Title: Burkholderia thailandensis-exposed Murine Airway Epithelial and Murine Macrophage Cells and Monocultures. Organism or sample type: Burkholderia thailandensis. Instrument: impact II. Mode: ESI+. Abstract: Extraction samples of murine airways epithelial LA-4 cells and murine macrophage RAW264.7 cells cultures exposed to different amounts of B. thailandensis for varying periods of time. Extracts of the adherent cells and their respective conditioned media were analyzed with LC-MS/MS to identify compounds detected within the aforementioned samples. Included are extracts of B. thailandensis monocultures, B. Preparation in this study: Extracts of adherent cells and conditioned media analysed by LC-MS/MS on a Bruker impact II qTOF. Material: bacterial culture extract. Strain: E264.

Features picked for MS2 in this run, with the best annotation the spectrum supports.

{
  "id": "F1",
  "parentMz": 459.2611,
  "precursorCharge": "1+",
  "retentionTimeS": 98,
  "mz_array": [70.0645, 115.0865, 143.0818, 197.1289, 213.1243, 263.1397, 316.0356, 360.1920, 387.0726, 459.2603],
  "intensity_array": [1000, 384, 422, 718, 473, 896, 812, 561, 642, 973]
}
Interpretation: Ion C24H35N4O5+, likely [M+H]+ of C24H34N4O5; structure open. Likely class: Polypeptides. Estimated probability 1.00.
Possible structures for C24H34N4O5 [M+H]+ (probability): CC(C)C(N)C(=O)N1CCCC1C(=O)N1CCCC1C(=O)NC(Cc1ccccc1)C(=O)O (in silico) 0.19; none of these 0.81
Peaks: m/z 70.0645 C4H8N+; m/z 115.0865 C5H11N2O+; m/z 143.0818 C6H11N2O2+; m/z 197.1289 C10H17N2O2+; m/z 213.1243 C10H17N2O3+; m/z 263.1397 C14H19N2O3+ (loss of C10H16N2O2); m/z 360.1920 C19H26N3O4+ (loss of C5H9NO); m/z 459.2603 C24H35N4O5+ precursor

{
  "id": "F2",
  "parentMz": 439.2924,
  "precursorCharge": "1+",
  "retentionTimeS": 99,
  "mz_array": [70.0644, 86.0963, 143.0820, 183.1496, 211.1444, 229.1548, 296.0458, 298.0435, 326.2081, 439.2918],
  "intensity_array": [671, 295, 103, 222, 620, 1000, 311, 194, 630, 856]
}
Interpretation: Ion C22H39N4O5+, likely [M+H]+ of C22H38N4O5; structure open. Likely class: Polypeptides. Estimated probability 0.98.
Possible structures for C22H38N4O5 [M+H]+ (probability): CCC(C)C(N)C(=O)N1CCCC1C(=O)N1CCCC1C(=O)NC(C(=O)O)C(C)CC (in silico) 0.04; CC(C)CC(N)C(=O)N1CCCC1C(=O)N1CCCC1C(=O)NC(CC(C)C)C(=O)O 0.04; CCC(C)C(NC(=O)C1CCCN1C(=O)C1CCCN1C(=O)C(N)CC(C)C)C(=O)O (in silico) 0.03; none of these 0.89
Peaks: m/z 70.0644 C4H8N+; m/z 86.0963 C5H12N+; m/z 143.0820 C6H11N2O2+; m/z 183.1496 C10H19N2O+; m/z 211.1444 C11H19N2O2+; m/z 229.1548 C11H21N2O3+; m/z 326.2081 C16H28N3O4+ (loss of C6H11NO); m/z 439.2918 C22H39N4O5+ precursor

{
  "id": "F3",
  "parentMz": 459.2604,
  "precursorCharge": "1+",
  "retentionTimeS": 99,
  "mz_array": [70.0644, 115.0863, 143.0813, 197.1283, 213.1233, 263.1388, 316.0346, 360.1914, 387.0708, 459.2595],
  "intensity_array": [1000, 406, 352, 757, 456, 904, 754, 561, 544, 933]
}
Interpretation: Ion C24H35N4O5+, likely [M+H]+ of C24H34N4O5; structure open. Likely class: Polypeptides. Estimated probability 1.00.
Possible structures for C24H34N4O5 [M+H]+ (probability): CC(C)C(N)C(=O)N1CCCC1C(=O)N1CCCC1C(=O)NC(Cc1ccccc1)C(=O)O (in silico) 0.19; none of these 0.81
Peaks: m/z 70.0644 C4H8N+; m/z 115.0863 C5H11N2O+; m/z 143.0813 C6H11N2O2+; m/z 197.1283 C10H17N2O2+; m/z 213.1233 C10H17N2O3+; m/z 263.1388 C14H19N2O3+ (loss of C10H16N2O2); m/z 360.1914 C19H26N3O4+ (loss of C5H9NO); m/z 459.2595 C24H35N4O5+ precursor

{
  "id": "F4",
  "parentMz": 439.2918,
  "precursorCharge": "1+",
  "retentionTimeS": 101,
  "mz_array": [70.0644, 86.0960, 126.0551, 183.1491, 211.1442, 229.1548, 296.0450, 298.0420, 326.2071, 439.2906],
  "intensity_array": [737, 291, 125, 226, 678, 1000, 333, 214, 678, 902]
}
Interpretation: Ion C22H39N4O5+, likely [M+H]+ of C22H38N4O5; structure open. Likely class: Polypeptides. Estimated probability 0.98.
Possible structures for C22H38N4O5 [M+H]+ (probability): CCC(C)C(N)C(=O)N1CCCC1C(=O)N1CCCC1C(=O)NC(C(=O)O)C(C)CC (in silico) 0.04; CC(C)CC(N)C(=O)N1CCCC1C(=O)N1CCCC1C(=O)NC(CC(C)C)C(=O)O 0.04; CCC(C)C(NC(=O)C1CCCN1C(=O)C1CCCN1C(=O)C(N)CC(C)C)C(=O)O (in silico) 0.03; none of these 0.89
Peaks: m/z 70.0644 C4H8N+; m/z 86.0960 C5H12N+; m/z 126.0551 C6H8NO2+; m/z 183.1491 C10H19N2O+; m/z 211.1442 C11H19N2O2+; m/z 229.1548 C11H21N2O3+; m/z 326.2071 C16H28N3O4+ (loss of C6H11NO); m/z 439.2906 C22H39N4O5+ precursor

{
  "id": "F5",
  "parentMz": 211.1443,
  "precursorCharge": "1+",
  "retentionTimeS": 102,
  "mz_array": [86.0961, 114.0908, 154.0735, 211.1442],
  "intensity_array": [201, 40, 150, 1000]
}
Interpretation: Ion C11H19N2O2+, likely [M+H]+ of C11H18N2O2; structure open. Estimated probability 0.93.
Possible structures for C11H18N2O2 [M+H]+ (probability): Cyclo(proline-leucine), CC(C)CC1NC(=O)C2CCCN2C1=O 0.27; none of these 0.73
Peaks: m/z 86.0961 C5H12N+ (loss of C6H7NO2); m/z 114.0908 C6H12NO+ (loss of C5H7NO); m/z 154.0735 C7H10N2O2+•; m/z 211.1442 C11H19N2O2+ precursor

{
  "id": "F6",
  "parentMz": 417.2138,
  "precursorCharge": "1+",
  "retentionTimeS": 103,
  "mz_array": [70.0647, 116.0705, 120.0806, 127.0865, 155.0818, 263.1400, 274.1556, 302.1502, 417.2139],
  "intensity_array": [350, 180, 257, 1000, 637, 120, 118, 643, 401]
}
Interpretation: Ion C21H29N4O5+, likely [M+H]+ of C21H28N4O5; structure open. Likely class: Polypeptides. Estimated probability 1.00.
Possible structures for C21H28N4O5 [M+H]+ (probability): NCC(=O)N1CCCC1C(=O)NC(Cc1ccccc1)C(=O)N1CCCC1C(=O)O (in silico) 0.21; none of these 0.79
Peaks: m/z 70.0647 C4H8N+; m/z 116.0705 C5H10NO2+; m/z 120.0806 C8H10N+; m/z 127.0865 C6H11N2O+; m/z 155.0818 C7H11N2O2+; m/z 274.1556 C15H20N3O2+ (loss of C6H9NO3); m/z 302.1502 C16H20N3O3+ (loss of C5H9NO2); m/z 417.2139 C21H29N4O5+ precursor

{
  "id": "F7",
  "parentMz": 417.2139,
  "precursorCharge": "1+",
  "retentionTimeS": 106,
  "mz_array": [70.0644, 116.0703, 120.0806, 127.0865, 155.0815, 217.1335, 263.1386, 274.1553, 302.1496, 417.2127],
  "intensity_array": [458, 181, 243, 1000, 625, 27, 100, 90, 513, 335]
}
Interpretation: Ion C21H29N4O5+, likely [M+H]+ of C21H28N4O5; structure open. Likely class: Polypeptides. Estimated probability 1.00.
Possible structures for C21H28N4O5 [M+H]+ (probability): NCC(=O)N1CCCC1C(=O)NC(Cc1ccccc1)C(=O)N1CCCC1C(=O)O (in silico) 0.21; none of these 0.79
Peaks: m/z 70.0644 C4H8N+; m/z 116.0703 C5H10NO2+; m/z 120.0806 C8H10N+; m/z 127.0865 C6H11N2O+; m/z 155.0815 C7H11N2O2+; m/z 263.1386 C14H19N2O3+ (loss of C7H10N2O2); m/z 274.1553 C15H20N3O2+ (loss of C6H9NO3); m/z 302.1496 C16H20N3O3+ (loss of C5H9NO2); m/z 417.2127 C21H29N4O5+ precursor

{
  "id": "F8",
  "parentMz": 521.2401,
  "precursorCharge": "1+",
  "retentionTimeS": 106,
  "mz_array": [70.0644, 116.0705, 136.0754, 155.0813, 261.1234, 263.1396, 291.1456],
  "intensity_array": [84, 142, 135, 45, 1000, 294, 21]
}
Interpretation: Ion formula C28H33N4O6+; adduct and structure open. Likely class: Carboxylic acids and derivatives. Estimated probability 0.99.
Peaks: m/z 70.0644 C4H8N+; m/z 116.0705 C5H10NO2+; m/z 136.0754 C8H10NO+; m/z 155.0813 C7H11N2O2+; m/z 261.1234 C14H17N2O3+; m/z 263.1396 C14H19N2O3+

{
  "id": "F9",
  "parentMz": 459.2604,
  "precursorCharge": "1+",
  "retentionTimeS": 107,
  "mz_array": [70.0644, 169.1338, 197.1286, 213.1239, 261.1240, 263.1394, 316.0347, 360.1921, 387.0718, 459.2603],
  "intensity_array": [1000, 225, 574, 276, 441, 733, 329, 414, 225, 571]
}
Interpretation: Ion C24H35N4O5+, likely [M+H]+ of C24H34N4O5; structure open. Likely class: Polypeptides. Estimated probability 1.00.
Possible structures for C24H34N4O5 [M+H]+ (probability): CC(C)C(N)C(=O)N1CCCC1C(=O)N1CCCC1C(=O)NC(Cc1ccccc1)C(=O)O (in silico) 0.19; none of these 0.81
Peaks: m/z 70.0644 C4H8N+; m/z 169.1338 C9H17N2O+; m/z 197.1286 C10H17N2O2+; m/z 213.1239 C10H17N2O3+; m/z 261.1240 C14H17N2O3+ (loss of C10H18N2O2); m/z 263.1394 C14H19N2O3+ (loss of C10H16N2O2); m/z 360.1921 C19H26N3O4+ (loss of C5H9NO); m/z 459.2603 C24H35N4O5+ precursor

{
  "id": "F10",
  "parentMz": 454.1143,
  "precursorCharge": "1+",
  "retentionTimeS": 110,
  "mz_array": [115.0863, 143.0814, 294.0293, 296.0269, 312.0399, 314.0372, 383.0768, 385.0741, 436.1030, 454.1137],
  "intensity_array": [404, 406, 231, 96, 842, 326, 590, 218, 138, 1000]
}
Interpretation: Ion C17H26Cl2N3O7+, likely [M+H]+ of C17H25Cl2N3O7; structure open. Estimated probability 0.98.
Possible structures for C17H25Cl2N3O7 [M+H]+ (probability): CC(N)C(=O)NC(C)C(=O)NC1C2C(=C(O)OC1(C)C(Cl)Cl)C(=O)CC(O)C2O (in silico) 0.09; CC(N)C(=O)CC(NC1C2C(C(=O)CC(O)C2O)C(=O)OC1(C)C(Cl)Cl)C(N)=O 0.08; none of these 0.83
Peaks: m/z 115.0863 C5H11N2O+; m/z 143.0814 C6H11N2O2+; m/z 294.0293 C11H14Cl2NO4+ (loss of C6H12N2O3); m/z 296.0269 C8H11ClN3O7+ (loss of C9H15Cl); m/z 312.0399 C11H16Cl2NO5+ (loss of C6H10N2O2); m/z 383.0768 C14H21Cl2N2O6+ (loss of C3H5NO); m/z 436.1030 C17H24Cl2N3O6+ (loss of H2O); m/z 454.1137 C17H26Cl2N3O7+ precursor

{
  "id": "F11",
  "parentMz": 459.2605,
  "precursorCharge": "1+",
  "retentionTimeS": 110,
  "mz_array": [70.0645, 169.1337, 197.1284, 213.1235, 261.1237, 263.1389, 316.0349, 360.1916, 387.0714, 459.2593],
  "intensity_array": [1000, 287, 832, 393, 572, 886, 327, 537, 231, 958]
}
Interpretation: Ion C24H35N4O5+, likely [M+H]+ of C24H34N4O5; structure open. Likely class: Polypeptides. Estimated probability 1.00.
Possible structures for C24H34N4O5 [M+H]+ (probability): CC(C)C(N)C(=O)N1CCCC1C(=O)N1CCCC1C(=O)NC(Cc1ccccc1)C(=O)O (in silico) 0.19; none of these 0.81
Peaks: m/z 70.0645 C4H8N+; m/z 169.1337 C9H17N2O+; m/z 197.1284 C10H17N2O2+; m/z 213.1235 C10H17N2O3+; m/z 261.1237 C14H17N2O3+ (loss of C10H18N2O2); m/z 263.1389 C14H19N2O3+ (loss of C10H16N2O2); m/z 360.1916 C19H26N3O4+ (loss of C5H9NO); m/z 459.2593 C24H35N4O5+ precursor

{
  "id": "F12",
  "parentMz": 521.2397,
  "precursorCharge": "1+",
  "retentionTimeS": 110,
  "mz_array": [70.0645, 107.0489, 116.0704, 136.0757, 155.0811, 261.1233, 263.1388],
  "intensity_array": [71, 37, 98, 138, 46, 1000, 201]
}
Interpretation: Ion formula C28H33N4O6+; adduct and structure open. Likely class: Carboxylic acids and derivatives. Estimated probability 0.99.
Peaks: m/z 70.0645 C4H8N+; m/z 116.0704 C5H10NO2+; m/z 136.0757 C8H10NO+; m/z 155.0811 C7H11N2O2+; m/z 261.1233 C14H17N2O3+; m/z 263.1388 C14H19N2O3+

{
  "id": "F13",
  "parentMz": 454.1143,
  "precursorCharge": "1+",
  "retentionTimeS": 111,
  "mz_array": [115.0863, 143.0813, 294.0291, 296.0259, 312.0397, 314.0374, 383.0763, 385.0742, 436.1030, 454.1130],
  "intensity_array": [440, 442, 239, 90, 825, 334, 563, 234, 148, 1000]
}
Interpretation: Ion C17H26Cl2N3O7+, likely [M+H]+ of C17H25Cl2N3O7; structure open. Estimated probability 0.97.
Possible structures for C17H25Cl2N3O7 [M+H]+ (probability): CC(N)C(=O)NC(C)C(=O)NC1C2C(=C(O)OC1(C)C(Cl)Cl)C(=O)CC(O)C2O (in silico) 0.09; CC(N)C(=O)CC(NC1C2C(C(=O)CC(O)C2O)C(=O)OC1(C)C(Cl)Cl)C(N)=O 0.08; none of these 0.83
Peaks: m/z 115.0863 C5H11N2O+; m/z 143.0813 C6H11N2O2+; m/z 294.0291 C11H14Cl2NO4+ (loss of C6H12N2O3); m/z 312.0397 C11H16Cl2NO5+ (loss of C6H10N2O2); m/z 383.0763 C14H21Cl2N2O6+ (loss of C3H5NO); m/z 436.1030 C17H24Cl2N3O6+ (loss of H2O); m/z 454.1130 C17H26Cl2N3O7+ precursor

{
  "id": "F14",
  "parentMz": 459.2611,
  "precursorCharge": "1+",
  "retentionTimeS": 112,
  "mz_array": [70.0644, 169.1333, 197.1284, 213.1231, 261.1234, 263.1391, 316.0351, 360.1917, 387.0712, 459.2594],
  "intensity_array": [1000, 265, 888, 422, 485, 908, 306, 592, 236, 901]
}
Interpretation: Ion C24H35N4O5+, likely [M+H]+ of C24H34N4O5; structure open. Likely class: Polypeptides. Estimated probability 1.00.
Possible structures for C24H34N4O5 [M+H]+ (probability): CC(C)C(N)C(=O)N1CCCC1C(=O)N1CCCC1C(=O)NC(Cc1ccccc1)C(=O)O (in silico) 0.19; none of these 0.81
Peaks: m/z 70.0644 C4H8N+; m/z 169.1333 C9H17N2O+; m/z 197.1284 C10H17N2O2+; m/z 213.1231 C10H17N2O3+; m/z 261.1234 C14H17N2O3+ (loss of C10H18N2O2); m/z 263.1391 C14H19N2O3+ (loss of C10H16N2O2); m/z 360.1917 C19H26N3O4+ (loss of C5H9NO); m/z 459.2594 C24H35N4O5+ precursor

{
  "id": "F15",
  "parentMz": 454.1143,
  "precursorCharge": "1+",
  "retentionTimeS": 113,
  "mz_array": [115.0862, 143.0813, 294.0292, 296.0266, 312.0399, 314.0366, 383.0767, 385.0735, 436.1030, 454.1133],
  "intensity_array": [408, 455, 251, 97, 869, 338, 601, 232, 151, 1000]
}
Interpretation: Ion C17H26Cl2N3O7+, likely [M+H]+ of C17H25Cl2N3O7; structure open. Estimated probability 0.97.
Possible structures for C17H25Cl2N3O7 [M+H]+ (probability): CC(N)C(=O)NC(C)C(=O)NC1C2C(=C(O)OC1(C)C(Cl)Cl)C(=O)CC(O)C2O (in silico) 0.09; CC(N)C(=O)CC(NC1C2C(C(=O)CC(O)C2O)C(=O)OC1(C)C(Cl)Cl)C(N)=O 0.08; none of these 0.83
Peaks: m/z 115.0862 C5H11N2O+; m/z 143.0813 C6H11N2O2+; m/z 294.0292 C11H14Cl2NO4+ (loss of C6H12N2O3); m/z 312.0399 C11H16Cl2NO5+ (loss of C6H10N2O2); m/z 383.0767 C14H21Cl2N2O6+ (loss of C3H5NO); m/z 436.1030 C17H24Cl2N3O6+ (loss of H2O); m/z 454.1133 C17H26Cl2N3O7+ precursor

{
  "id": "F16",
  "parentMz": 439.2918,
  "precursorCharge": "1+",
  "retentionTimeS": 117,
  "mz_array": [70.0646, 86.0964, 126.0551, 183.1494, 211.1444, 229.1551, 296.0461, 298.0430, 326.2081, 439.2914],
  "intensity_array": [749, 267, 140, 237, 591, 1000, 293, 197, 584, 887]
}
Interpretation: Ion C22H39N4O5+, likely [M+H]+ of C22H38N4O5; structure open. Likely class: Polypeptides. Estimated probability 0.98.
Possible structures for C22H38N4O5 [M+H]+ (probability): CC(C)CC(N)C(=O)N1CCCC1C(=O)N1CCCC1C(=O)NC(CC(C)C)C(=O)O 0.04; CCC(C)C(NC(=O)C1CCCN1C(=O)C1CCCN1C(=O)C(N)CC(C)C)C(=O)O (in silico) 0.04; CCC(C)C(N)C(=O)N1CCCC1C(=O)N1CCCC1C(=O)NC(C(=O)O)C(C)CC (in silico) 0.03; CCC(C)C(N)C(=O)N1CCCC1C(=O)N1CCCC1C(=O)NC(CC(C)C)C(=O)O (in silico) 0.03; none of these 0.86
Peaks: m/z 70.0646 C4H8N+; m/z 86.0964 C5H12N+; m/z 126.0551 C6H8NO2+; m/z 183.1494 C10H19N2O+; m/z 211.1444 C11H19N2O2+; m/z 229.1551 C11H21N2O3+; m/z 326.2081 C16H28N3O4+ (loss of C6H11NO); m/z 439.2914 C22H39N4O5+ precursor

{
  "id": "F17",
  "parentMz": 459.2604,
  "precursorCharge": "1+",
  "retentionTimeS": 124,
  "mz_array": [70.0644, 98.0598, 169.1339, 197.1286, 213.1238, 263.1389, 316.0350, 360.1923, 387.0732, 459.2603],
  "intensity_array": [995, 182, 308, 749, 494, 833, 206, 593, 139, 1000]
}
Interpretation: Ion C24H35N4O5+, likely [M+H]+ of C24H34N4O5; structure open. Likely class: Polypeptides. Estimated probability 0.98.
Possible structures for C24H34N4O5 [M+H]+ (probability): CC(C)C(N)C(=O)N1CCCC1C(=O)N1CCCC1C(=O)NC(Cc1ccccc1)C(=O)O (in silico) 0.19; none of these 0.81
Peaks: m/z 70.0644 C4H8N+; m/z 98.0598 C5H8NO+; m/z 169.1339 C9H17N2O+; m/z 197.1286 C10H17N2O2+; m/z 213.1238 C10H17N2O3+; m/z 263.1389 C14H19N2O3+ (loss of C10H16N2O2); m/z 360.1923 C19H26N3O4+ (loss of C5H9NO); m/z 459.2603 C24H35N4O5+ precursor

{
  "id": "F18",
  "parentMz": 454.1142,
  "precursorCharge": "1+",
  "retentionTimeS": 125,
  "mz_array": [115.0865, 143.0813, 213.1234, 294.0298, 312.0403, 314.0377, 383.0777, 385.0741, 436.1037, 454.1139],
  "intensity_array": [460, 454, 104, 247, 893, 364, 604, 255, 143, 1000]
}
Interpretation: Ion C17H26Cl2N3O7+, likely [M+H]+ of C17H25Cl2N3O7; structure open. Estimated probability 0.97.
Possible structures for C17H25Cl2N3O7 [M+H]+ (probability): CC(N)C(=O)NC(C)C(=O)NC1C2C(=C(O)OC1(C)C(Cl)Cl)C(=O)CC(O)C2O (in silico) 0.09; CC(N)C(=O)CC(NC1C2C(C(=O)CC(O)C2O)C(=O)OC1(C)C(Cl)Cl)C(N)=O 0.08; none of these 0.83
Peaks: m/z 115.0865 C5H11N2O+; m/z 143.0813 C6H11N2O2+; m/z 213.1234 C10H17N2O3+; m/z 294.0298 C11H14Cl2NO4+ (loss of C6H12N2O3); m/z 312.0403 C11H16Cl2NO5+ (loss of C6H10N2O2); m/z 383.0777 C14H21Cl2N2O6+ (loss of C3H5NO); m/z 436.1037 C17H24Cl2N3O6+ (loss of H2O); m/z 454.1139 C17H26Cl2N3O7+ precursor

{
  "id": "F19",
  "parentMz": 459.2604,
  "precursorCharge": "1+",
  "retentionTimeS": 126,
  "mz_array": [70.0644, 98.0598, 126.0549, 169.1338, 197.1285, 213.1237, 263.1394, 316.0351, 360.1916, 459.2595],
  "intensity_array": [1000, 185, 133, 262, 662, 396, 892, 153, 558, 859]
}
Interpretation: Ion C24H35N4O5+, likely [M+H]+ of C24H34N4O5; structure open. Likely class: Polypeptides. Estimated probability 0.99.
Possible structures for C24H34N4O5 [M+H]+ (probability): CC(C)C(N)C(=O)N1CCCC1C(=O)N1CCCC1C(=O)NC(Cc1ccccc1)C(=O)O (in silico) 0.19; none of these 0.81
Peaks: m/z 70.0644 C4H8N+; m/z 98.0598 C5H8NO+; m/z 126.0549 C6H8NO2+; m/z 169.1338 C9H17N2O+; m/z 197.1285 C10H17N2O2+; m/z 213.1237 C10H17N2O3+; m/z 263.1394 C14H19N2O3+ (loss of C10H16N2O2); m/z 360.1916 C19H26N3O4+ (loss of C5H9NO); m/z 459.2595 C24H35N4O5+ precursor

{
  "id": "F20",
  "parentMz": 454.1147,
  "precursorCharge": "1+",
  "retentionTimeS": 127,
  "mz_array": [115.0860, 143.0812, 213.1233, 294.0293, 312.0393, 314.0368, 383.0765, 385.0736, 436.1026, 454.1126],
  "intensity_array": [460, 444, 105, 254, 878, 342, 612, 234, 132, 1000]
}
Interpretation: Ion C17H26Cl2N3O7+, likely [M+H]+ of C17H25Cl2N3O7; structure open. Estimated probability 0.98.
Possible structures for C17H25Cl2N3O7 [M+H]+ (probability): CC(N)C(=O)NC(C)C(=O)NC1C2C(=C(O)OC1(C)C(Cl)Cl)C(=O)CC(O)C2O (in silico) 0.09; CC(N)C(=O)CC(NC1C2C(C(=O)CC(O)C2O)C(=O)OC1(C)C(Cl)Cl)C(N)=O 0.08; none of these 0.83
Peaks: m/z 115.0860 C5H11N2O+; m/z 143.0812 C6H11N2O2+; m/z 213.1233 C10H17N2O3+; m/z 294.0293 C11H14Cl2NO4+ (loss of C6H12N2O3); m/z 312.0393 C11H16Cl2NO5+ (loss of C6H10N2O2); m/z 383.0765 C14H21Cl2N2O6+ (loss of C3H5NO); m/z 436.1026 C17H24Cl2N3O6+ (loss of H2O); m/z 454.1126 C17H26Cl2N3O7+ precursor

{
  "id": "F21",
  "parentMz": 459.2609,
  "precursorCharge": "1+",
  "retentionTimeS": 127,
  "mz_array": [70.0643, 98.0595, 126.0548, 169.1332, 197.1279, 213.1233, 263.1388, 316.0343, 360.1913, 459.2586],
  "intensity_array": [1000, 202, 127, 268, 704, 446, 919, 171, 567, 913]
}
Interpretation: Ion C24H35N4O5+, likely [M+H]+ of C24H34N4O5; structure open. Likely class: Polypeptides. Estimated probability 0.98.
Possible structures for C24H34N4O5 [M+H]+ (probability): CC(C)C(N)C(=O)N1CCCC1C(=O)N1CCCC1C(=O)NC(Cc1ccccc1)C(=O)O (in silico) 0.19; none of these 0.81
Peaks: m/z 70.0643 C4H8N+; m/z 98.0595 C5H8NO+; m/z 126.0548 C6H8NO2+; m/z 169.1332 C9H17N2O+; m/z 197.1279 C10H17N2O2+; m/z 213.1233 C10H17N2O3+; m/z 263.1388 C14H19N2O3+ (loss of C10H16N2O2); m/z 360.1913 C19H26N3O4+ (loss of C5H9NO); m/z 459.2586 C24H35N4O5+ precursor

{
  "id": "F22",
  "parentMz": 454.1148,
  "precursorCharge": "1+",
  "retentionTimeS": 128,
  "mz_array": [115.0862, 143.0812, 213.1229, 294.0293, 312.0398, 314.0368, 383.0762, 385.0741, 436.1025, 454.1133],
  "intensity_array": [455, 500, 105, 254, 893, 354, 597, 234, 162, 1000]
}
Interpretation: Ion C17H26Cl2N3O7+, likely [M+H]+ of C17H25Cl2N3O7; structure open. Estimated probability 0.97.
Possible structures for C17H25Cl2N3O7 [M+H]+ (probability): CC(N)C(=O)NC(C)C(=O)NC1C2C(=C(O)OC1(C)C(Cl)Cl)C(=O)CC(O)C2O (in silico) 0.09; CC(N)C(=O)CC(NC1C2C(C(=O)CC(O)C2O)C(=O)OC1(C)C(Cl)Cl)C(N)=O 0.08; none of these 0.83
Peaks: m/z 115.0862 C5H11N2O+; m/z 143.0812 C6H11N2O2+; m/z 213.1229 C10H17N2O3+; m/z 294.0293 C11H14Cl2NO4+ (loss of C6H12N2O3); m/z 312.0398 C11H16Cl2NO5+ (loss of C6H10N2O2); m/z 383.0762 C14H21Cl2N2O6+ (loss of C3H5NO); m/z 436.1025 C17H24Cl2N3O6+ (loss of H2O); m/z 454.1133 C17H26Cl2N3O7+ precursor

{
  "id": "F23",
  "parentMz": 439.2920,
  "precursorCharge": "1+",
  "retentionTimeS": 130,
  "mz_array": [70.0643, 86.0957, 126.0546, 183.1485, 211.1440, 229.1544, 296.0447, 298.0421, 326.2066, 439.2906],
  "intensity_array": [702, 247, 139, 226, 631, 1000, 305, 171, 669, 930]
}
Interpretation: Ion C22H39N4O5+, likely [M+H]+ of C22H38N4O5; structure open. Likely class: Polypeptides. Estimated probability 0.99.
Possible structures for C22H38N4O5 [M+H]+ (probability): CCC(C)C(N)C(=O)N1CCCC1C(=O)N1CCCC1C(=O)NC(C(=O)O)C(C)CC (in silico) 0.04; CC(C)CC(N)C(=O)N1CCCC1C(=O)N1CCCC1C(=O)NC(CC(C)C)C(=O)O 0.04; CCC(C)C(NC(=O)C1CCCN1C(=O)C1CCCN1C(=O)C(N)CC(C)C)C(=O)O (in silico) 0.03; none of these 0.89
Peaks: m/z 70.0643 C4H8N+; m/z 86.0957 C5H12N+; m/z 126.0546 C6H8NO2+; m/z 183.1485 C10H19N2O+; m/z 211.1440 C11H19N2O2+; m/z 229.1544 C11H21N2O3+; m/z 326.2066 C16H28N3O4+ (loss of C6H11NO); m/z 439.2906 C22H39N4O5+ precursor

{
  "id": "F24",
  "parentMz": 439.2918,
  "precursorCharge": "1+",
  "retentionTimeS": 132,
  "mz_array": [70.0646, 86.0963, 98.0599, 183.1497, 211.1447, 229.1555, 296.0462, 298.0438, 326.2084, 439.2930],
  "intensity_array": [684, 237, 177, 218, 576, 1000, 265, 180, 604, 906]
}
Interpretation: Ion C22H39N4O5+, likely [M+H]+ of C22H38N4O5; structure open. Likely class: Polypeptides. Estimated probability 0.99.
Possible structures for C22H38N4O5 [M+H]+ (probability): CCC(C)C(N)C(=O)N1CCCC1C(=O)N1CCCC1C(=O)NC(C(=O)O)C(C)CC (in silico) 0.04; CC(C)CC(N)C(=O)N1CCCC1C(=O)N1CCCC1C(=O)NC(CC(C)C)C(=O)O 0.04; CCC(C)C(NC(=O)C1CCCN1C(=O)C1CCCN1C(=O)C(N)CC(C)C)C(=O)O (in silico) 0.03; none of these 0.89
Peaks: m/z 70.0646 C4H8N+; m/z 86.0963 C5H12N+; m/z 98.0599 C5H8NO+; m/z 183.1497 C10H19N2O+; m/z 211.1447 C11H19N2O2+; m/z 229.1555 C11H21N2O3+; m/z 439.2930 C22H39N4O5+ precursor

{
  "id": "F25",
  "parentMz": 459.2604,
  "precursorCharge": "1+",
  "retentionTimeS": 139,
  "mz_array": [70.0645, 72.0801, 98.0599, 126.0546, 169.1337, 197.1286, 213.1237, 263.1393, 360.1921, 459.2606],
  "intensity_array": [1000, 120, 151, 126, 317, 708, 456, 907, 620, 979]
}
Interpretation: Ion C24H35N4O5+, likely [M+H]+ of C24H34N4O5; structure open. Likely class: Polypeptides. Estimated probability 0.97.
Possible structures for C24H34N4O5 [M+H]+ (probability): CC(C)C(N)C(=O)N1CCCC1C(=O)N1CCCC1C(=O)NC(Cc1ccccc1)C(=O)O (in silico) 0.19; none of these 0.81
Peaks: m/z 70.0645 C4H8N+; m/z 72.0801 C4H10N+; m/z 98.0599 C5H8NO+; m/z 126.0546 C6H8NO2+; m/z 169.1337 C9H17N2O+; m/z 197.1286 C10H17N2O2+; m/z 213.1237 C10H17N2O3+; m/z 263.1393 C14H19N2O3+ (loss of C10H16N2O2); m/z 360.1921 C19H26N3O4+ (loss of C5H9NO); m/z 459.2606 C24H35N4O5+ precursor

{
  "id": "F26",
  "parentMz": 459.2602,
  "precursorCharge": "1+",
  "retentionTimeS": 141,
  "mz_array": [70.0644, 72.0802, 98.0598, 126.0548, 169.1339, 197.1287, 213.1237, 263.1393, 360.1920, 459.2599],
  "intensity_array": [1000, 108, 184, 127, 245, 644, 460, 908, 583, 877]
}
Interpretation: Ion C24H35N4O5+, likely [M+H]+ of C24H34N4O5; structure open. Likely class: Polypeptides. Estimated probability 0.97.
Possible structures for C24H34N4O5 [M+H]+ (probability): CC(C)C(N)C(=O)N1CCCC1C(=O)N1CCCC1C(=O)NC(Cc1ccccc1)C(=O)O (in silico) 0.22; none of these 0.78
Peaks: m/z 70.0644 C4H8N+; m/z 72.0802 C4H10N+; m/z 98.0598 C5H8NO+; m/z 126.0548 C6H8NO2+; m/z 169.1339 C9H17N2O+; m/z 197.1287 C10H17N2O2+; m/z 213.1237 C10H17N2O3+; m/z 263.1393 C14H19N2O3+ (loss of C10H16N2O2); m/z 360.1920 C19H26N3O4+ (loss of C5H9NO); m/z 459.2599 C24H35N4O5+ precursor

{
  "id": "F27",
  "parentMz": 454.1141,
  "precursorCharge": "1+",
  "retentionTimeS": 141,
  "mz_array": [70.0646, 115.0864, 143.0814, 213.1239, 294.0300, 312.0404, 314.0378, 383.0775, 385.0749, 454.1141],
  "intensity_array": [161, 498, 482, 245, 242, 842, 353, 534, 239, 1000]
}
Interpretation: Ion C17H26Cl2N3O7+, likely [M+H]+ of C17H25Cl2N3O7; structure open. Estimated probability 0.95.
Possible structures for C17H25Cl2N3O7 [M+H]+ (probability): CC(N)C(=O)NC(C)C(=O)NC1C2C(=C(O)OC1(C)C(Cl)Cl)C(=O)CC(O)C2O (in silico) 0.09; CC(N)C(=O)CC(NC1C2C(C(=O)CC(O)C2O)C(=O)OC1(C)C(Cl)Cl)C(N)=O 0.08; none of these 0.83
Peaks: m/z 70.0646 C4H8N+; m/z 115.0864 C5H11N2O+; m/z 143.0814 C6H11N2O2+; m/z 213.1239 C10H17N2O3+; m/z 294.0300 C11H14Cl2NO4+ (loss of C6H12N2O3); m/z 312.0404 C11H16Cl2NO5+ (loss of C6H10N2O2); m/z 383.0775 C14H21Cl2N2O6+ (loss of C3H5NO); m/z 454.1141 C17H26Cl2N3O7+ precursor

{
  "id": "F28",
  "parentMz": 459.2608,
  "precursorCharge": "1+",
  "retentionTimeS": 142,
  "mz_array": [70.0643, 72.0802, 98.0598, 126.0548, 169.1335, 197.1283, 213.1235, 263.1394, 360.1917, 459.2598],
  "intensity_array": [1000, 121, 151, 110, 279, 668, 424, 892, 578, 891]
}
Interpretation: Ion C24H35N4O5+, likely [M+H]+ of C24H34N4O5; structure open. Likely class: Polypeptides. Estimated probability 0.98.
Possible structures for C24H34N4O5 [M+H]+ (probability): CC(C)C(N)C(=O)N1CCCC1C(=O)N1CCCC1C(=O)NC(Cc1ccccc1)C(=O)O (in silico) 0.22; none of these 0.78
Peaks: m/z 70.0643 C4H8N+; m/z 72.0802 C4H10N+; m/z 98.0598 C5H8NO+; m/z 126.0548 C6H8NO2+; m/z 169.1335 C9H17N2O+; m/z 197.1283 C10H17N2O2+; m/z 213.1235 C10H17N2O3+; m/z 263.1394 C14H19N2O3+ (loss of C10H16N2O2); m/z 360.1917 C19H26N3O4+ (loss of C5H9NO); m/z 459.2598 C24H35N4O5+ precursor

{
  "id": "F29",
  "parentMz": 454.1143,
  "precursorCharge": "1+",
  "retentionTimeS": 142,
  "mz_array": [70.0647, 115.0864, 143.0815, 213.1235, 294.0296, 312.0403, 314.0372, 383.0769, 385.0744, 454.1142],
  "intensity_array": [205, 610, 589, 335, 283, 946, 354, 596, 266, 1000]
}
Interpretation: Ion C17H26Cl2N3O7+, likely [M+H]+ of C17H25Cl2N3O7; structure open. Estimated probability 0.93.
Possible structures for C17H25Cl2N3O7 [M+H]+ (probability): CC(N)C(=O)NC(C)C(=O)NC1C2C(=C(O)OC1(C)C(Cl)Cl)C(=O)CC(O)C2O (in silico) 0.09; CC(N)C(=O)CC(NC1C2C(C(=O)CC(O)C2O)C(=O)OC1(C)C(Cl)Cl)C(N)=O 0.08; none of these 0.83
Peaks: m/z 70.0647 C4H8N+; m/z 115.0864 C5H11N2O+; m/z 143.0815 C6H11N2O2+; m/z 213.1235 C10H17N2O3+; m/z 294.0296 C11H14Cl2NO4+ (loss of C6H12N2O3); m/z 312.0403 C11H16Cl2NO5+ (loss of C6H10N2O2); m/z 383.0769 C14H21Cl2N2O6+ (loss of C3H5NO); m/z 454.1142 C17H26Cl2N3O7+ precursor

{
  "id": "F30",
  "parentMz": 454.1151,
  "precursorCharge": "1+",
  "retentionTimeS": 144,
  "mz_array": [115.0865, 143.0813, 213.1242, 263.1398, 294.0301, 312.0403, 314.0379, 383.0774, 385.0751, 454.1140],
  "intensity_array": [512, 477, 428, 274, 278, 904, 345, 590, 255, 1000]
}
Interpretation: Ion C17H26Cl2N3O7+, likely [M+H]+ of C17H25Cl2N3O7; structure open. Estimated probability 0.93.
Possible structures for C17H25Cl2N3O7 [M+H]+ (probability): CC(N)C(=O)NC(C)C(=O)NC1C2C(=C(O)OC1(C)C(Cl)Cl)C(=O)CC(O)C2O (in silico) 0.09; CC(N)C(=O)CC(NC1C2C(C(=O)CC(O)C2O)C(=O)OC1(C)C(Cl)Cl)C(N)=O 0.08; none of these 0.83
Peaks: m/z 115.0865 C5H11N2O+; m/z 143.0813 C6H11N2O2+; m/z 213.1242 C10H17N2O3+; m/z 263.1398 C14H19N2O3+ (loss of C3H7Cl2NO4); m/z 294.0301 C11H14Cl2NO4+ (loss of C6H12N2O3); m/z 312.0403 C11H16Cl2NO5+ (loss of C6H10N2O2); m/z 383.0774 C14H21Cl2N2O6+ (loss of C3H5NO); m/z 454.1140 C17H26Cl2N3O7+ precursor

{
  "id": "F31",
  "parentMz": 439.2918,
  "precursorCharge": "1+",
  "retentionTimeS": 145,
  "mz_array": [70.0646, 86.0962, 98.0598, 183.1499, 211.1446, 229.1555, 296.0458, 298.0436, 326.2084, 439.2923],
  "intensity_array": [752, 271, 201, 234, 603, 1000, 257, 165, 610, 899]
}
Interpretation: Ion C22H39N4O5+, likely [M+H]+ of C22H38N4O5; structure open. Likely class: Polypeptides. Estimated probability 0.98.
Possible structures for C22H38N4O5 [M+H]+ (probability): CC(C)CC(N)C(=O)N1CCCC1C(=O)N1CCCC1C(=O)NC(CC(C)C)C(=O)O 0.04; CCC(C)C(NC(=O)C1CCCN1C(=O)C1CCCN1C(=O)C(N)CC(C)C)C(=O)O (in silico) 0.04; CCC(C)C(N)C(=O)N1CCCC1C(=O)N1CCCC1C(=O)NC(C(=O)O)C(C)CC (in silico) 0.03; CCC(C)C(N)C(=O)N1CCCC1C(=O)N1CCCC1C(=O)NC(CC(C)C)C(=O)O (in silico) 0.03; none of these 0.86
Peaks: m/z 70.0646 C4H8N+; m/z 86.0962 C5H12N+; m/z 98.0598 C5H8NO+; m/z 183.1499 C10H19N2O+; m/z 211.1446 C11H19N2O2+; m/z 229.1555 C11H21N2O3+; m/z 439.2923 C22H39N4O5+ precursor

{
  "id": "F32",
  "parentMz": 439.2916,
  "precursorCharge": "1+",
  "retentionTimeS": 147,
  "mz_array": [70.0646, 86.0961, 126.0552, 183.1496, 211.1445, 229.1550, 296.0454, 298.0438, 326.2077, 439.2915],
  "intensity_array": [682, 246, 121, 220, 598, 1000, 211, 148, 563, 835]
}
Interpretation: Ion C22H39N4O5+, likely [M+H]+ of C22H38N4O5; structure open. Likely class: Polypeptides. Estimated probability 0.99.
Possible structures for C22H38N4O5 [M+H]+ (probability): CCC(C)C(N)C(=O)N1CCCC1C(=O)N1CCCC1C(=O)NC(C(=O)O)C(C)CC (in silico) 0.04; CC(C)CC(N)C(=O)N1CCCC1C(=O)N1CCCC1C(=O)NC(CC(C)C)C(=O)O 0.04; CCC(C)C(NC(=O)C1CCCN1C(=O)C1CCCN1C(=O)C(N)CC(C)C)C(=O)O (in silico) 0.03; none of these 0.89
Peaks: m/z 70.0646 C4H8N+; m/z 86.0961 C5H12N+; m/z 126.0552 C6H8NO2+; m/z 183.1496 C10H19N2O+; m/z 211.1445 C11H19N2O2+; m/z 229.1550 C11H21N2O3+; m/z 326.2077 C16H28N3O4+ (loss of C6H11NO); m/z 439.2915 C22H39N4O5+ precursor

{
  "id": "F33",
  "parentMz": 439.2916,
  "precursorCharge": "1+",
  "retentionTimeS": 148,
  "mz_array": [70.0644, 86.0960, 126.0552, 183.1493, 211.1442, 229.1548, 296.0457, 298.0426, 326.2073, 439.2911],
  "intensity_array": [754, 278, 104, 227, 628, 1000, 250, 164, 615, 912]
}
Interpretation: Ion C22H39N4O5+, likely [M+H]+ of C22H38N4O5; structure open. Likely class: Polypeptides. Estimated probability 0.98.
Possible structures for C22H38N4O5 [M+H]+ (probability): CC(C)CC(N)C(=O)N1CCCC1C(=O)N1CCCC1C(=O)NC(CC(C)C)C(=O)O 0.04; CCC(C)C(NC(=O)C1CCCN1C(=O)C1CCCN1C(=O)C(N)CC(C)C)C(=O)O (in silico) 0.04; CCC(C)C(N)C(=O)N1CCCC1C(=O)N1CCCC1C(=O)NC(C(=O)O)C(C)CC (in silico) 0.03; CCC(C)C(N)C(=O)N1CCCC1C(=O)N1CCCC1C(=O)NC(CC(C)C)C(=O)O (in silico) 0.03; none of these 0.86
Peaks: m/z 70.0644 C4H8N+; m/z 86.0960 C5H12N+; m/z 126.0552 C6H8NO2+; m/z 183.1493 C10H19N2O+; m/z 211.1442 C11H19N2O2+; m/z 229.1548 C11H21N2O3+; m/z 326.2073 C16H28N3O4+ (loss of C6H11NO); m/z 439.2911 C22H39N4O5+ precursor

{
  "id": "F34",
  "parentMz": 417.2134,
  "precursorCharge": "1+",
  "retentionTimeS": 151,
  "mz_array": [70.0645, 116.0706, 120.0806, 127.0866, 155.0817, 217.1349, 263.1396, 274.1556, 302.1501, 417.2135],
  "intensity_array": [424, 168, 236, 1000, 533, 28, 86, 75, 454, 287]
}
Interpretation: Ion C21H29N4O5+, likely [M+H]+ of C21H28N4O5; structure open. Likely class: Polypeptides. Estimated probability 1.00.
Possible structures for C21H28N4O5 [M+H]+ (probability): NCC(=O)N1CCCC1C(=O)NC(Cc1ccccc1)C(=O)N1CCCC1C(=O)O (in silico) 0.21; none of these 0.79
Peaks: m/z 70.0645 C4H8N+; m/z 116.0706 C5H10NO2+; m/z 120.0806 C8H10N+; m/z 127.0866 C6H11N2O+; m/z 155.0817 C7H11N2O2+; m/z 263.1396 C14H19N2O3+ (loss of C7H10N2O2); m/z 274.1556 C15H20N3O2+ (loss of C6H9NO3); m/z 302.1501 C16H20N3O3+ (loss of C5H9NO2); m/z 417.2135 C21H29N4O5+ precursor

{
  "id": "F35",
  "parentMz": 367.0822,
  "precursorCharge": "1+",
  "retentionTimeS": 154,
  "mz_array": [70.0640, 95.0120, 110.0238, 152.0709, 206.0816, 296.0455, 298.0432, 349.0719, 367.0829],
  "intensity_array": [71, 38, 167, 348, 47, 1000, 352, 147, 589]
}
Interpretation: Ion C14H21Cl2N2O5+, likely [M+H]+ of C14H20Cl2N2O5; structure open. Estimated probability 0.94.
Possible structures for C14H20Cl2N2O5 [M+H]+ (probability): CC(N)C(=O)NC1C2CC(O)CC(O)=C2C(=O)OC1(C)C(Cl)Cl 0.47; CC(N)C(=O)NC1C2C(=C(O)CCC2O)C(=O)OC1(C)C(Cl)Cl 0.18; none of these 0.35
Peaks: m/z 110.0238 C5H4NO2+; m/z 152.0709 C8H10NO2+; m/z 206.0816 C11H12NO3+ (loss of C3H9Cl2NO2); m/z 296.0455 C11H16Cl2NO4+ (loss of C3H5NO); m/z 349.0719 C14H19Cl2N2O4+ (loss of H2O); m/z 367.0829 C14H21Cl2N2O5+ precursor

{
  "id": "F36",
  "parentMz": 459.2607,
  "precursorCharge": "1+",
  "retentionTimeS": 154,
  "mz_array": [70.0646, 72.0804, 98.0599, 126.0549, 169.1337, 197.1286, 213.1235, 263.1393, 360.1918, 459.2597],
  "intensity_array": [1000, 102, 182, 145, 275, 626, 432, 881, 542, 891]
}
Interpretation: Ion C24H35N4O5+, likely [M+H]+ of C24H34N4O5; structure open. Likely class: Polypeptides. Estimated probability 0.98.
Possible structures for C24H34N4O5 [M+H]+ (probability): CC(C)C(N)C(=O)N1CCCC1C(=O)N1CCCC1C(=O)NC(Cc1ccccc1)C(=O)O (in silico) 0.22; none of these 0.78
Peaks: m/z 70.0646 C4H8N+; m/z 72.0804 C4H10N+; m/z 98.0599 C5H8NO+; m/z 126.0549 C6H8NO2+; m/z 169.1337 C9H17N2O+; m/z 197.1286 C10H17N2O2+; m/z 213.1235 C10H17N2O3+; m/z 263.1393 C14H19N2O3+ (loss of C10H16N2O2); m/z 360.1918 C19H26N3O4+ (loss of C5H9NO); m/z 459.2597 C24H35N4O5+ precursor

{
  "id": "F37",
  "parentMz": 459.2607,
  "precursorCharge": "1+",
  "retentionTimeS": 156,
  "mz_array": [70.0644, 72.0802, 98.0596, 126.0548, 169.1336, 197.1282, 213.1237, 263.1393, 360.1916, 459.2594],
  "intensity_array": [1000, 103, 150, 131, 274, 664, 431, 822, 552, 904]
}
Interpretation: Ion C24H35N4O5+, likely [M+H]+ of C24H34N4O5; structure open. Likely class: Polypeptides. Estimated probability 0.98.
Possible structures for C24H34N4O5 [M+H]+ (probability): CC(C)C(N)C(=O)N1CCCC1C(=O)N1CCCC1C(=O)NC(Cc1ccccc1)C(=O)O (in silico) 0.22; none of these 0.78
Peaks: m/z 70.0644 C4H8N+; m/z 72.0802 C4H10N+; m/z 98.0596 C5H8NO+; m/z 126.0548 C6H8NO2+; m/z 169.1336 C9H17N2O+; m/z 197.1282 C10H17N2O2+; m/z 213.1237 C10H17N2O3+; m/z 263.1393 C14H19N2O3+ (loss of C10H16N2O2); m/z 360.1916 C19H26N3O4+ (loss of C5H9NO); m/z 459.2594 C24H35N4O5+ precursor

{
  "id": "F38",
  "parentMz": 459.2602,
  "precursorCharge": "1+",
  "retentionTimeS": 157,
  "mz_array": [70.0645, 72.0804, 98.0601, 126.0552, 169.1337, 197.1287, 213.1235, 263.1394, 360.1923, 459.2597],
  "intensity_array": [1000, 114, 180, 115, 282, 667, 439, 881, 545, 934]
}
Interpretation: Ion C24H35N4O5+, likely [M+H]+ of C24H34N4O5; structure open. Likely class: Polypeptides. Estimated probability 0.98.
Possible structures for C24H34N4O5 [M+H]+ (probability): CC(C)C(N)C(=O)N1CCCC1C(=O)N1CCCC1C(=O)NC(Cc1ccccc1)C(=O)O (in silico) 0.22; none of these 0.78
Peaks: m/z 70.0645 C4H8N+; m/z 72.0804 C4H10N+; m/z 98.0601 C5H8NO+; m/z 126.0552 C6H8NO2+; m/z 169.1337 C9H17N2O+; m/z 197.1287 C10H17N2O2+; m/z 213.1235 C10H17N2O3+; m/z 263.1394 C14H19N2O3+ (loss of C10H16N2O2); m/z 360.1923 C19H26N3O4+ (loss of C5H9NO); m/z 459.2597 C24H35N4O5+ precursor
